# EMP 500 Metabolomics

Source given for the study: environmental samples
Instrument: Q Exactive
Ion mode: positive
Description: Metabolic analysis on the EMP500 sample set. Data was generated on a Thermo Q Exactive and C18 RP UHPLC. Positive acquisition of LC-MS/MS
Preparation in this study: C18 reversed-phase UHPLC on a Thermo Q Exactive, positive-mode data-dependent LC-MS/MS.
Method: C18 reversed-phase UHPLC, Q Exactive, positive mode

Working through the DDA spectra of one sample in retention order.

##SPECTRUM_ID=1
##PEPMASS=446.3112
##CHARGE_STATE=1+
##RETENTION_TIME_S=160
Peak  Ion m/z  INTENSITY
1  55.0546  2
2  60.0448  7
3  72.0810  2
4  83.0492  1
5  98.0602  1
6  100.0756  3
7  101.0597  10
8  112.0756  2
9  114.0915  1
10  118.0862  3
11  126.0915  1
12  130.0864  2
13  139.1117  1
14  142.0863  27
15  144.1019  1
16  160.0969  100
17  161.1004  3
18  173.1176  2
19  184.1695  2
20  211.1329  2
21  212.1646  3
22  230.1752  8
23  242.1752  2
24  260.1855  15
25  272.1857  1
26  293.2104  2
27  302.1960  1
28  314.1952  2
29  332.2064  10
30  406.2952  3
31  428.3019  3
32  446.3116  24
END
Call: Ion formula probably C23H44NO7+.
Ranked candidates for C23H43NO7 [M+H]+: 18% CCC1CCC(C)C(OC2C(C)CC(C)C(OC3OCC(C)(O)C(NC)C3O)C2O)O1; 82% not listed
Peak assignments: m/z 60.0448 C2H6NO+; m/z 101.0597 C5H9O2+; m/z 142.0863 C7H12NO2+; m/z 160.0969 C7H14NO3+; m/z 230.1752 C12H24NO3+; m/z 260.1855 C13H26NO4+; m/z 332.2064 C16H30NO6+; m/z 446.3116 C23H44NO7+ (precursor)

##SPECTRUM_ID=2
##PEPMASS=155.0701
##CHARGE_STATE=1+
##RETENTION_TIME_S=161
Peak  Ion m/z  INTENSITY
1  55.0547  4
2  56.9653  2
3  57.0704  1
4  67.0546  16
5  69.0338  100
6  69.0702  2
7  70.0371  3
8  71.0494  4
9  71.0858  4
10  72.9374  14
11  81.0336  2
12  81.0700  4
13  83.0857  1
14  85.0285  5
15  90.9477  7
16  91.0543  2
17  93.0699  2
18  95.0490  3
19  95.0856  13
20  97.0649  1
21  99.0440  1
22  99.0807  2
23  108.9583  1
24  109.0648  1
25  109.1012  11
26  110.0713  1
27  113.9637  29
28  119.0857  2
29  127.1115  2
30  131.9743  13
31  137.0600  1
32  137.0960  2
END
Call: Ion formula C8H11O3+; adduct and structure open. Another ion of the same compound would help confirm this.
Peak assignments: m/z 55.0547 C4H7+; m/z 67.0546 C5H7+ (C3H4O3 lost); m/z 69.0338 C4H5O+ (C4H6O2 lost); m/z 71.0858 C5H11+ (C3O3 lost); m/z 85.0285 C4H5O2+ (C4H6O lost)

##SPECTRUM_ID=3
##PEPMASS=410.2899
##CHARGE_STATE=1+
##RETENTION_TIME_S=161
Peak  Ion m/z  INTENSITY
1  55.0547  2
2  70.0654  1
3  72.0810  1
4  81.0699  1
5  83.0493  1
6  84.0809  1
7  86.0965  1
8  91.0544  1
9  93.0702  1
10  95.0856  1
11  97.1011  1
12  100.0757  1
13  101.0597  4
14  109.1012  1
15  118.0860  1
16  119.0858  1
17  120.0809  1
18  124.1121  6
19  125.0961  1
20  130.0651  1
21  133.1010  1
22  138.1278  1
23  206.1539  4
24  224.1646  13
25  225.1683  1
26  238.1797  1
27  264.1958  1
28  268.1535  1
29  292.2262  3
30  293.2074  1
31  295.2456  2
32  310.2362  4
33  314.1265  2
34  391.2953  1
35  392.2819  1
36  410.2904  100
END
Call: Likely formula C23H39NO5 ([M+H]+, ion C23H40NO5+).
Peak assignments: m/z 55.0547 C4H7+; m/z 70.0654 C4H8N+; m/z 72.0810 C4H10N+; m/z 81.0699 C6H9+; m/z 83.0493 C5H7O+; m/z 84.0809 C5H10N+; m/z 86.0965 C5H12N+; m/z 91.0544 C7H7+; m/z 93.0702 C7H9+; m/z 95.0856 C7H11+; m/z 97.1011 C7H13+; m/z 100.0757 C5H10NO+; m/z 101.0597 C5H9O2+; m/z 109.1012 C8H13+; m/z 118.0860 C5H12NO2+; m/z 119.0858 C9H11+; m/z 120.0809 C8H10N+; m/z 124.1121 C8H14N+; m/z 125.0961 C8H13O+; m/z 130.0651 C9H8N+; m/z 133.1010 C10H13+; m/z 138.1278 C9H16N+; m/z 206.1539 C13H20NO+; m/z 224.1646 C13H22NO2+; m/z 238.1797 C14H24NO2+; m/z 264.1958 C16H26NO2+; m/z 268.1535 C14H22NO4+; m/z 292.2262 C18H30NO2+; m/z 310.2362 C18H32NO3+; m/z 410.2904 C23H40NO5+ (precursor)

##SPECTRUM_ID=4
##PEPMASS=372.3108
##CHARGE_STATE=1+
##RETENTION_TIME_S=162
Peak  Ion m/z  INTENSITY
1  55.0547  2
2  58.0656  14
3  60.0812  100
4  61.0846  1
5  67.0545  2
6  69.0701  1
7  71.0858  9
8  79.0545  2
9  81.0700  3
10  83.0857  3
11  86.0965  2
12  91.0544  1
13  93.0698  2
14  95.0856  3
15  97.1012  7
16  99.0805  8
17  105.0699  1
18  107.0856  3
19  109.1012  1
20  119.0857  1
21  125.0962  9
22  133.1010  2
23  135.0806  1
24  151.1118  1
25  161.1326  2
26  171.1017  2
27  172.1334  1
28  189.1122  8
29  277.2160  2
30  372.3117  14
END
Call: Ion formula C21H42NO4+; adduct and structure open.
Peak assignments: m/z 58.0656 C3H8N+; m/z 60.0812 C3H10N+; m/z 71.0858 C5H11+; m/z 97.1012 C7H13+; m/z 99.0805 C6H11O+; m/z 125.0962 C8H13O+; m/z 189.1122 C9H17O4+; m/z 372.3117 C21H42NO4+ (precursor)

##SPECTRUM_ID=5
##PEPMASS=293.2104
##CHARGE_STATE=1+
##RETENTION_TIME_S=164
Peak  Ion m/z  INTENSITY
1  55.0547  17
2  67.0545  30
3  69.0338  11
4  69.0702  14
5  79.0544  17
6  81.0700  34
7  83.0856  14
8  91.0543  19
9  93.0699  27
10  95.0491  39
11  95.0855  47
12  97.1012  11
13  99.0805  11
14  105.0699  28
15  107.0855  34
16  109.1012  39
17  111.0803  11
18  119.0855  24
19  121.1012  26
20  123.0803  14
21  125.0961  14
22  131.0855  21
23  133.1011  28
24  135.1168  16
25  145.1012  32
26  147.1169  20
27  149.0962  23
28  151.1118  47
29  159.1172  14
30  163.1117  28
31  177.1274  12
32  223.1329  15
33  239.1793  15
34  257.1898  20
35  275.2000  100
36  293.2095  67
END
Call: Ion formula C18H29O3+; adduct and structure open.
Peak assignments: m/z 55.0547 C4H7+; m/z 67.0545 C5H7+; m/z 69.0338 C4H5O+; m/z 69.0702 C5H9+; m/z 79.0544 C6H7+; m/z 81.0700 C6H9+; m/z 83.0856 C6H11+; m/z 91.0543 C7H7+; m/z 93.0699 C7H9+; m/z 95.0491 C6H7O+; m/z 95.0855 C7H11+; m/z 97.1012 C7H13+; m/z 99.0805 C6H11O+; m/z 105.0699 C8H9+; m/z 107.0855 C8H11+; m/z 109.1012 C8H13+; m/z 111.0803 C7H11O+; m/z 119.0855 C9H11+; m/z 121.1012 C9H13+; m/z 123.0803 C8H11O+; m/z 125.0961 C8H13O+; m/z 131.0855 C10H11+; m/z 133.1011 C10H13+; m/z 135.1168 C10H15+; m/z 145.1012 C11H13+; m/z 147.1169 C11H15+; m/z 149.0962 C10H13O+; m/z 151.1118 C10H15O+; m/z 159.1172 C12H15+; m/z 163.1117 C11H15O+; m/z 177.1274 C12H17O+; m/z 223.1329 C13H19O3+ (C5H10 lost); m/z 239.1793 C18H23+ (3 H2O lost); m/z 257.1898 C18H25O+ (2 H2O lost); m/z 275.2000 C18H27O2+ (H2O lost); m/z 293.2095 C18H29O3+ (precursor)

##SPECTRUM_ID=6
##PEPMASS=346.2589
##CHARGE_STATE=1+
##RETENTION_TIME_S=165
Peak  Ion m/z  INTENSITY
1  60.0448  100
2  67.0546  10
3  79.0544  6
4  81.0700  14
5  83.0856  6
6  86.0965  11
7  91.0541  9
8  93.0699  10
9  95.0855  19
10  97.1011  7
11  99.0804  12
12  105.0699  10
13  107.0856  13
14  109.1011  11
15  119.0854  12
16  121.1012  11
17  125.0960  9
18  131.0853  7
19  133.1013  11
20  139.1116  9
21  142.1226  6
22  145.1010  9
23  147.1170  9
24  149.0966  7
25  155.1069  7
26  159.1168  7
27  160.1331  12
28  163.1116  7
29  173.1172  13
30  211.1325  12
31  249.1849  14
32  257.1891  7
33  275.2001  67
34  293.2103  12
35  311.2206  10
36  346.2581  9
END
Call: Ion formula C18H36NO5+; adduct and structure open.
Peak assignments: m/z 67.0546 C5H7+; m/z 79.0544 C6H7+; m/z 81.0700 C6H9+; m/z 83.0856 C6H11+; m/z 91.0541 C7H7+; m/z 93.0699 C7H9+; m/z 95.0855 C7H11+; m/z 97.1011 C7H13+; m/z 99.0804 C6H11O+; m/z 105.0699 C8H9+; m/z 107.0856 C8H11+; m/z 109.1011 C8H13+; m/z 119.0854 C9H11+; m/z 121.1012 C9H13+; m/z 125.0960 C8H13O+; m/z 131.0853 C10H11+; m/z 133.1013 C10H13+; m/z 139.1116 C9H15O+; m/z 145.1010 C11H13+; m/z 147.1170 C11H15+; m/z 149.0966 C10H13O+; m/z 155.1069 C9H15O2+; m/z 159.1168 C12H15+; m/z 160.1331 C8H18NO2+; m/z 163.1116 C11H15O+; m/z 173.1172 C9H17O3+; m/z 249.1849 C16H25O2+ (C2H11NO3 lost); m/z 257.1891 C18H25O+ (H11NO4 lost); m/z 275.2001 C18H27O2+ (H9NO3 lost); m/z 293.2103 C18H29O3+ (2 H2O + NH3 lost); m/z 311.2206 C18H31O4+ (H2O + NH3 lost); m/z 346.2581 C18H36NO5+ (precursor)

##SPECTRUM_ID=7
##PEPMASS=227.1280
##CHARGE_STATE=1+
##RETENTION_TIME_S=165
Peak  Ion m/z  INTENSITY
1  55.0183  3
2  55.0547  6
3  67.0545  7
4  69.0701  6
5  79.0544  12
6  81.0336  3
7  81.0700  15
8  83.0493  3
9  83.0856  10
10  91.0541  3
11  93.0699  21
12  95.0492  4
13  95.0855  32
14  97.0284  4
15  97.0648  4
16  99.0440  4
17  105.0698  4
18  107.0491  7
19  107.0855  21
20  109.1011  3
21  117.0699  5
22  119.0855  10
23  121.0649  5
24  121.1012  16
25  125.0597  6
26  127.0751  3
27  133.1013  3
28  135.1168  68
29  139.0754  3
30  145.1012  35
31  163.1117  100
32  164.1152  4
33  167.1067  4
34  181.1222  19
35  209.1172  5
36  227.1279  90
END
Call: Likely formula C12H18O4 ([M+H]+, ion C12H19O4+).
Peak assignments: m/z 55.0547 C4H7+; m/z 67.0545 C5H7+; m/z 69.0701 C5H9+; m/z 79.0544 C6H7+; m/z 81.0700 C6H9+; m/z 83.0856 C6H11+; m/z 93.0699 C7H9+; m/z 95.0492 C6H7O+; m/z 95.0855 C7H11+; m/z 99.0440 C5H7O2+; m/z 107.0491 C7H7O+; m/z 107.0855 C8H11+; m/z 117.0699 C9H9+; m/z 119.0855 C9H11+; m/z 121.0649 C8H9O+; m/z 121.1012 C9H13+; m/z 125.0597 C7H9O2+; m/z 135.1168 C10H15+ (C2H4O4 lost); m/z 145.1012 C11H13+ (CH6O4 lost); m/z 163.1117 C11H15O+ (CH2O2 + H2O lost); m/z 167.1067 C10H15O2+ (C2H4O2 lost); m/z 181.1222 C11H17O2+ (CH2O2 lost); m/z 209.1172 C12H17O3+ (H2O lost); m/z 227.1279 C12H19O4+ (precursor)

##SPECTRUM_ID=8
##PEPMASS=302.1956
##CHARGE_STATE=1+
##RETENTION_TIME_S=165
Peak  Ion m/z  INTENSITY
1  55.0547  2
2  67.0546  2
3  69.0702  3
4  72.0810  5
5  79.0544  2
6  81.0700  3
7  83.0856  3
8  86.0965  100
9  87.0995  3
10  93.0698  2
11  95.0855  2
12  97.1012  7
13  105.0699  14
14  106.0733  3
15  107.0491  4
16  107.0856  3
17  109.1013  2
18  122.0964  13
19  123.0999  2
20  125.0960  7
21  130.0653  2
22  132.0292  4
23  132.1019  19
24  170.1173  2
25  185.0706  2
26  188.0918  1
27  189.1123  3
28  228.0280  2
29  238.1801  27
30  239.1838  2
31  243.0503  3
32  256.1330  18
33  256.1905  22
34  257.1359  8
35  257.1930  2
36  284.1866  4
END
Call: Likely formula C15H27NO5 ([M+H]+, ion C15H28NO5+). Likely class: Carboxylic acids and derivatives.
Ranked candidates for C15H27NO5 [M+H]+: 15% 9-[[(1S)-1-carboxy-3-methylbutyl]amino]-9-oxononanoic acid, CC(C)CC(NC(=O)CCCCCCCC(=O)O)C(=O)O (in silico); 6% CCC(C)C(NC(=O)CCCCCCCC(=O)O)C(=O)O (in silico); 79% not listed
Peak assignments: m/z 72.0810 C4H10N+; m/z 86.0965 C5H12N+; m/z 97.1012 C7H13+; m/z 105.0699 C8H9+; m/z 107.0491 C7H7O+; m/z 122.0964 C8H12N+; m/z 125.0960 C8H13O+; m/z 132.1019 C6H14NO2+; m/z 238.1801 C14H24NO2+ (CH2O2 + H2O lost); m/z 256.1905 C14H26NO3+ (CH2O2 lost); m/z 284.1866 C15H26NO4+ (H2O lost)
